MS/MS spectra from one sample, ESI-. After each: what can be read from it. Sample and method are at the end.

Scan(spectrum_id="S1", precursor_mz=83.0252, energy=77, charge="1-", Mz=np.array([83.0253, 78.0511, 76.9365, 74.9949, 68.0017, 41.0146, 40.0193, 40.0067]), rel_int=np.array([100, 5, 6, 7, 10, 58, 9, 19]), annotation=["precursor", "", "", "", "C2N2O-•", "", "C2H2N- (HNCO lost)", ""])
ID: Ion C3H3N2O-, likely [M-H]- of C3H4N2O; structure open. It comes off at 3.4 min.
Chance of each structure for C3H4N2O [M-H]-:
- N-cyanoacetamide, CC(=O)NC#N 43%
- not listed 57%

Scan(spectrum_id="S2", precursor_mz=190.0546, energy=77, charge="1-", Mz=np.array([148.0446, 142.0509, 89.9588, 46.9962]), rel_int=np.array([24, 26, 14, 100]), annotation=["C5H10NO2S- (C2H2O lost)", "C6H8NO3- (CH4S lost)", "", "CH3S-"])
ID: Composition C7H12NO3S-; not identified further. It comes off at 3.5 min.

Scan(spectrum_id="S3", precursor_mz=714.5077, energy=77, charge="1-", Mz=np.array([281.2489, 279.2339, 253.2175, 253.1832, 196.0381, 140.0121, 78.9591]), rel_int=np.array([59, 4, 100, 3, 5, 6, 20]), annotation=["C18H33O2-", "", "C16H29O2-", "", "C5H11NO5P-", "C2H7NO4P-", "O3P-"])
ID: Lipid: PE 16:1_18:1 (C39H74NO8P, [M-H]-). Chain lengths come from the fragments; sn-positions and double-bond positions are open. It comes off at 3.4 min.

Scan(spectrum_id="S4", precursor_mz=131.0351, energy=77, charge="1-", Mz=np.array([131.0366, 99.0086, 85.0656, 66.9579, 65.0147, 55.0190]), rel_int=np.array([68, 100, 20, 15, 27, 34]), annotation=["precursor", "C4H3O3- (CH4O lost)", "", "", "", "C3H3O- (C2H4O3 lost)"])
ID: Composition C5H7O4-; not identified further. It comes off at 3.4 min.

Scan(spectrum_id="S5", precursor_mz=99.0089, energy=77, charge="1-", Mz=np.array([99.0089, 55.0190, 41.9985]), rel_int=np.array([100, 86, 24]), annotation=["precursor", "C3H3O- (CO2 lost)", ""])
ID: Ion C4H3O3-, likely [M-H]- of C4H4O3; structure open. It comes off at 3.5 min.
Chance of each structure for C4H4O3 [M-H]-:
- Succinic anhydride, O=C1CCC(=O)O1 33%
- 4-oxobut-3-enoic acid, O=C=CCC(=O)O 5%
- 3-methyloxirene-2-carboxylic acid, CC1=C(C(=O)O)O1 4%
- 2H-oxete-3-carboxylic acid, O=C(O)C1=COC1 4%
- not listed 54%

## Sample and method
Organism or sample type: Escherichia coli
Mass spectrometer: Thermo Orbitrap Exploris 240
Time: 0 h
Dose: 4x MIC
Strain: clinical isolate
Material: bacterial cell pellet
Data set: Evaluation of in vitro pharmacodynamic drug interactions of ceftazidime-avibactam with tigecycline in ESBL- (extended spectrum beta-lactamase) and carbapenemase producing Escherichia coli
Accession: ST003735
